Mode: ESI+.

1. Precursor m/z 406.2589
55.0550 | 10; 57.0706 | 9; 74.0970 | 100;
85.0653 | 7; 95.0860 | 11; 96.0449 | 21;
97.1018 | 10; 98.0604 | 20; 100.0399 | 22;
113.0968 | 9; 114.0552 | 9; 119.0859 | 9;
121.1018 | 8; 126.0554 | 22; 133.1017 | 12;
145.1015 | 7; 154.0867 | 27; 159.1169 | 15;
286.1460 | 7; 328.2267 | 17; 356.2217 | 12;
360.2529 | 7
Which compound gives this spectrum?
The ion is C23H36NO5+. (p = 0.98). RT = 471 s.
Assigned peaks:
  159.1169: C12H15+
  154.0867: C8H12NO2+
  145.1015: C11H13+
  133.1017: C10H13+
  126.0554: C6H8NO2+
  121.1018: C9H13+
  119.0859: C9H11+
  114.0552: C5H8NO2+
  113.0968: C7H13O+
  100.0399: C4H6NO2+
  98.0604: C5H8NO+
  97.1018: C7H13+
  96.0449: C5H6NO+
  95.0860: C7H11+
  85.0653: C5H9O+
  74.0970: C4H12N+
  57.0706: C4H9+
  55.0550: C4H7+

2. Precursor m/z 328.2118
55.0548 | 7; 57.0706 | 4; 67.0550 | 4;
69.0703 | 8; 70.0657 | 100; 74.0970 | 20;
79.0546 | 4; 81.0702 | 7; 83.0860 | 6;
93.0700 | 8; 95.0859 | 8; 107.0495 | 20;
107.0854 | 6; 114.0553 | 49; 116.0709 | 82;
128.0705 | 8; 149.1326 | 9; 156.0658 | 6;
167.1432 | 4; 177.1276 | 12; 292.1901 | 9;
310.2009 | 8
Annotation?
The ion is C17H30NO5+. (p = 1.00). RT = 467 s.
Assigned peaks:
  177.1276: C12H17O+ loss of C5H13NO4
  156.0658: C7H10NO3+ loss of C10H20O2
  149.1326: C11H17+ loss of C6H13NO5
  128.0705: C6H10NO2+
  116.0709: C5H10NO2+
  114.0553: C5H8NO2+
  107.0854: C8H11+
  107.0495: C7H7O+
  95.0859: C7H11+
  93.0700: C7H9+
  83.0860: C6H11+
  81.0702: C6H9+
  74.0970: C4H12N+
  70.0657: C4H8N+
  69.0703: C5H9+
  67.0550: C5H7+
  57.0706: C4H9+
  55.0548: C4H7+

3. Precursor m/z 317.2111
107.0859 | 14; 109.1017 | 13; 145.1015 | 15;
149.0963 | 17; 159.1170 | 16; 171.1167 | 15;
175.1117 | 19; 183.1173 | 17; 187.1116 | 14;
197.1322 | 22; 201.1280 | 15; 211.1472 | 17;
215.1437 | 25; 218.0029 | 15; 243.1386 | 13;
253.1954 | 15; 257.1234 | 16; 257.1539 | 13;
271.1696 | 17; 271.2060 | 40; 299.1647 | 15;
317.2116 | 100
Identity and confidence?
The ion is C20H29O3+. (p = 1.00). RT = 466 s.
Assigned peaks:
  317.2116: C20H29O3+ (precursor)
  271.2060: C19H27O+ loss of CH2O2
  271.1696: C18H23O2+ loss of C2H6O
  257.1539: C17H21O2+ loss of C3H8O
  253.1954: C19H25+ loss of CH2O2 + H2O
  243.1386: C16H19O2+ loss of C4H10O
  215.1437: C15H19O+ loss of C5H10O2
  201.1280: C14H17O+ loss of C6H12O2
  197.1322: C15H17+ loss of C5H12O3
  187.1116: C13H15O+ loss of C7H14O2
  183.1173: C14H15+ loss of C6H14O3
  175.1117: C12H15O+ loss of C8H14O2
  171.1167: C13H15+ loss of C7H14O3
  159.1170: C12H15+ loss of C8H14O3
  149.0963: C10H13O+ loss of C10H16O2
  145.1015: C11H13+ loss of C9H16O3
  109.1017: C8H13+
  107.0859: C8H11+
Ranked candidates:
  0.06 CC(C)C1(O)C=C2C(=O)CC3C(C)(C(=O)O)CCCC3(C)C2CC1 as [M+H-H2O]+
  0.04 CC(C)C1=CC23CCC4C(C)(C)CCCC4(C2=CC1=O)C(O)O3 as [M+H]+
  0.04 CC(C)c1ccc2c(c1)C(O)CC1C(C)(C(=O)O)CCCC21C as [M+H]+
  0.04 CC(C)C1=CCC2C(=CCC3C(C)(C(=O)O)CCCC23C)C1=O as [M+H]+
  0.03 12-hydroxy-kaura-9(11),16-dien-18-oic acid, C=C1CC23CCC4C(C)(C(=O)O)CCCC4(C)C2=CC(O)C1C3 as [M+H]+
  0.79 none of these

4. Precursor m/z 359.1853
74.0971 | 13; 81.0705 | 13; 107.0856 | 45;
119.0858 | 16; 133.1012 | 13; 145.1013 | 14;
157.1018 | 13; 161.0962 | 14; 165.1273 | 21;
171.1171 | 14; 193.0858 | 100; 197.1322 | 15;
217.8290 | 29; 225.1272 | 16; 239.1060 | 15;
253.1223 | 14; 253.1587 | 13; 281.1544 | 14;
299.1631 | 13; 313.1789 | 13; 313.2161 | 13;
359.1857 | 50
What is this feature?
The ion is C21H27O5+. (p = 1.00). RT = 475 s.
Assigned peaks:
  359.1857: C21H27O5+ (precursor)
  281.1544: C19H21O2+ loss of C2H6O3
  253.1587: C18H21O+ loss of C3H6O4
  253.1223: C17H17O2+ loss of C4H10O3
  225.1272: C16H17O+ loss of C5H10O4
  197.1322: C15H17+ loss of C6H10O5
  193.0858: C11H13O3+ loss of C10H14O2
  171.1171: C13H15+ loss of C8H12O5
  165.1273: C11H17O+ loss of C10H10O4
  161.0962: C11H13O+ loss of C10H14O4
  157.1018: C12H13+
  145.1013: C11H13+
  133.1012: C10H13+
  119.0858: C9H11+
  107.0856: C8H11+
  81.0705: C6H9+
Ranked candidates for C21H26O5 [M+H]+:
  0.08 COC1=CC(C)C2CC3OC(=O)C=C4C5(C)OC5CC(C43C)C2(C)C1=O
  0.05 COC1C23OC2CC2C4=C(CCC2(C)C3=CC2OC21C(C)C)C(=O)OC4
  0.04 CC1CC2(C)C(CC3OC34C(=O)C(C(C)C)CC3OC324)C2=C1C(=O)OC2
  0.03 COC1=CC(C)C2CC3OC(=O)CC4C(C)=CC(=O)C(C2(C)C1=O)C34C
  0.80 none of these

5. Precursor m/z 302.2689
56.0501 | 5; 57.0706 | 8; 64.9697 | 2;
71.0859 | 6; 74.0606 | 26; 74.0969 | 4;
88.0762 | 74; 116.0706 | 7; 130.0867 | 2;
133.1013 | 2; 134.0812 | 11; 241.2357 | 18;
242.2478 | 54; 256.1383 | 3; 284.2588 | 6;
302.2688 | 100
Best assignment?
The ion is C17H36NO3+. (p = 1.00). RT = 453 s.
Assigned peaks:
  302.2688: C17H36NO3+ (precursor)
  284.2588: C17H34NO2+ loss of H2O
  242.2478: C15H32NO+ loss of C2H4O2
  134.0812: C5H12NO3+ loss of C12H24
  116.0706: C5H10NO2+ loss of C12H26O
  88.0762: C4H10NO+
  74.0969: C4H12N+
  74.0606: C3H8NO+
  71.0859: C5H11+
  57.0706: C4H9+
  56.0501: C3H6N+

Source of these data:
Source given for the study: environmental samples
Mass spectrometer: Q Exactive HF
Preparation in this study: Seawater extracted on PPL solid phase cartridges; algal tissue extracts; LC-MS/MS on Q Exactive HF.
Water position: Mid_water
Material: seawater dissolved organic matter
Extract: PPL solid phase extraction
Setting: kelp forest site 2
Project: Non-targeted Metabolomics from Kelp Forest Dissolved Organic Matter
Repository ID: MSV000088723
